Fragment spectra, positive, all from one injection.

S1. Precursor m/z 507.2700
[81.0702, 7.1] C6H9+
[83.0858, 4.5] C6H11+
[85.1015, 5.7] C6H13+
[95.0857, 8.6] C7H11+
[97.1013, 2.6]
[109.0650, 2.9]
[109.1014, 6.3] C8H13+
[115.0370, 2.7]
[123.1170, 3.5]
[176.9926, 44.3] C3H7NaO5P+
[195.0033, 91.3] C3H9NaO6P+
[269.0404, 8.3] C6H15NaO8P+
[313.2743, 59.1] C19H37O3+ (C3H8NaO6P lost)
[353.2672, 3.8] C19H38NaO4+ (C3H7O5P lost)
[415.2231, 15.7] C19H37NaO6P+ (C3H8O3 lost)
[433.2327, 3.6]
[489.2600, 10.5] C22H43NaO8P+ (H2O lost)
[507.2698, 100.0] precursor
ID: [M+Na]+ of LPG 16:0, C22H45O9P. Estimated probability 0.92. Retention time: 626 s.

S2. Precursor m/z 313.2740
[81.0701, 11.8] C6H9+
[83.0858, 10.1] C6H11+
[85.1014, 13.0] C6H13+
[93.0700, 4.2] C7H9+
[95.0857, 18.9] C7H11+
[97.1013, 5.8] C7H13+
[107.0857, 4.0] C8H11+
[109.0650, 4.2] C7H9O+
[109.1013, 12.3] C8H13+
[119.0858, 3.8] C9H11+ (C10H26O3 lost)
[121.1014, 3.6]
[123.1170, 6.1] C9H15+ (C10H22O3 lost)
[133.1012, 3.7] C10H13+ (C9H24O3 lost)
[135.1170, 5.8] C10H15+ (C9H22O3 lost)
[137.0962, 4.7] C9H13O+ (C10H24O2 lost)
[263.2016, 5.3]
[295.1700, 4.2]
[313.2742, 100.0] precursor
ID: The ion is C19H37O3+. Estimated probability 1.00. Retention time: 627 s.

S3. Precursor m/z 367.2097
[81.0701, 12.0] C6H9+
[93.0702, 9.3] C7H9+
[95.0856, 13.3] C7H11+
[105.0702, 8.7] C8H9+
[107.0858, 12.8] C8H11+
[109.0650, 11.7] C7H9O+
[109.1014, 14.2] C8H13+
[119.0858, 11.2] C9H11+
[121.1015, 11.3]
[123.0806, 16.9]
[123.1170, 9.0] C9H15+
[133.1015, 12.1] C10H13+
[135.1170, 8.5] C10H15+
[159.1171, 8.6] C12H15+
[161.0963, 7.7] C11H13O+
[191.1066, 8.2] C12H15O2+ (C6H17NaO4 lost)
[317.2129, 13.0]
[367.2108, 100.0] precursor
ID: Ion C18H32NaO6+, likely [M+Na]+ of C18H32O6; structure open. Class: Fatty Acyls. Another ion of the same compound would help confirm this. Estimated probability 0.91. Retention time: 627 s.

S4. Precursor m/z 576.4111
[81.0701, 34.4] C6H9+
[89.0599, 100.0] C4H9O2+
[93.0701, 21.9] C7H9+
[95.0857, 24.8] C7H11+
[107.0856, 19.6] C8H11+
[109.0651, 19.4] C7H9O+
[109.1012, 26.1] C8H13+
[121.0649, 36.5] C8H9O+
[125.0962, 19.7] C8H13O+
[133.0859, 66.2] C6H13O3+
[147.0806, 22.8] C10H11O+
[165.0911, 26.7] C10H13O2+
[177.1125, 20.8] C8H17O4+
[233.1905, 26.1] C16H25O+
[277.2162, 45.0] C18H29O2+
[334.2415, 34.0]
[352.2541, 32.3]
[559.3856, 23.4] C30H55O9+ (NH3 lost)
ID: The ion is C30H58NO9+. Class: Benzene and substituted derivatives. Estimated probability 1.00. Retention time: 629 s.

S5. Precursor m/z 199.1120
[83.0857, 1.6] C6H11+ (C8H4O lost)
[93.0700, 2.2] C7H9+ (C7H6O lost)
[95.0856, 1.6] C7H11+ (C7H4O lost)
[107.0858, 2.6] C8H11+ (C6H4O lost)
[121.1014, 3.4]
[125.0961, 2.0]
[129.0702, 1.6] C10H9+ (C4H6O lost)
[139.0756, 1.8]
[141.0698, 2.3] C11H9+ (C3H6O lost)
[143.0859, 6.7] C11H11+ (C3H4O lost)
[156.0936, 20.0] C12H12+•
[157.1015, 5.1] C12H13+ (C2H2O lost)
[158.1543, 5.0]
[166.0781, 1.6]
[171.1171, 11.9] C13H15+ (CO lost)
[181.1015, 2.2] C14H13+ (H2O lost)
[184.0887, 5.3] C13H12O+•
[199.1120, 100.0] precursor
ID: The ion is C14H15O+. Estimated probability 1.00. Retention time: 635 s.

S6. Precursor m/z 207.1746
[81.0702, 7.4] C6H9+ (C8H14O lost)
[85.0650, 9.8] C5H9O+ (C9H14 lost)
[95.0857, 13.8] C7H11+ (C7H12O lost)
[107.0856, 9.9] C8H11+ (C6H12O lost)
[109.0651, 9.7] C7H9O+ (C7H14 lost)
[109.1014, 15.0] C8H13+ (C6H10O lost)
[111.1170, 23.4] C8H15+ (C6H8O lost)
[119.0858, 14.9] C9H11+ (C5H12O lost)
[121.1013, 8.7]
[123.0806, 13.9]
[123.1170, 20.7] C9H15+ (C5H8O lost)
[133.1014, 14.4] C10H13+ (C4H10O lost)
[135.1171, 9.0] C10H15+ (C4H8O lost)
[147.1171, 11.7] C11H15+ (C3H8O lost)
[149.1328, 14.3] C11H17+ (C3H6O lost)
[165.1276, 9.9] C11H17O+ (C3H6 lost)
[189.1641, 32.2] C14H21+ (H2O lost)
[207.1747, 100.0] precursor
ID: Ion C14H23O+, likely [M+H]+ of C14H22O; structure open. Estimated probability 0.78. Retention time: 637 s.

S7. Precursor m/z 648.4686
[83.0858, 25.6] C6H11+
[85.1014, 27.4] C6H13+
[87.0443, 17.4] C4H7O2+
[89.0599, 100.0]
[97.1013, 25.5] C7H13+
[111.0806, 17.0] C7H11O+
[121.0649, 26.0] C8H9O+
[125.0963, 39.4] C8H13O+
[133.0861, 73.3]
[135.0807, 16.8] C9H11O+
[177.1125, 22.3]
[189.1124, 18.3] C9H17O4+
[203.1278, 28.9] C10H19O4+
[261.2218, 27.2] C18H29O+
[305.2479, 38.3] C20H33O2+
[429.2489, 68.8]
[443.2644, 34.9]
[507.4395, 39.4]
ID: Ion C34H66NO10+, likely [M+NH4]+ of C34H62O10; structure open. Class: Phenol ethers. Estimated probability 0.98. Retention time: 648 s.

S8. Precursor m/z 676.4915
[79.0546, 3.8]
[81.0702, 16.5] C6H9+
[83.0858, 11.9] C6H11+
[85.1014, 7.0] C6H13+
[86.0966, 4.7] C5H12N+
[93.0699, 5.0] C7H9+
[95.0857, 23.5] C7H11+
[97.1014, 8.8] C7H13+
[107.0855, 4.6] C8H11+
[109.1014, 12.3] C8H13+
[111.1172, 4.8] C8H15+
[121.1014, 10.3]
[123.1170, 7.5] C9H15+
[135.1171, 6.6] C10H15+
[137.1328, 3.7]
[184.0737, 42.8] C5H15NO4P+
[521.4567, 6.4] C33H61O4+ (C3H10NO4P lost)
[535.4726, 100.0] C34H63O4+ (C2H8NO4P lost)
ID: The ion is C36H71NO8P+. Class: Glycerophospholipids. Estimated probability 1.00. Retention time: 648 s.

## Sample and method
Source given for the study: environmental samples
Acquired on: Q Exactive
Study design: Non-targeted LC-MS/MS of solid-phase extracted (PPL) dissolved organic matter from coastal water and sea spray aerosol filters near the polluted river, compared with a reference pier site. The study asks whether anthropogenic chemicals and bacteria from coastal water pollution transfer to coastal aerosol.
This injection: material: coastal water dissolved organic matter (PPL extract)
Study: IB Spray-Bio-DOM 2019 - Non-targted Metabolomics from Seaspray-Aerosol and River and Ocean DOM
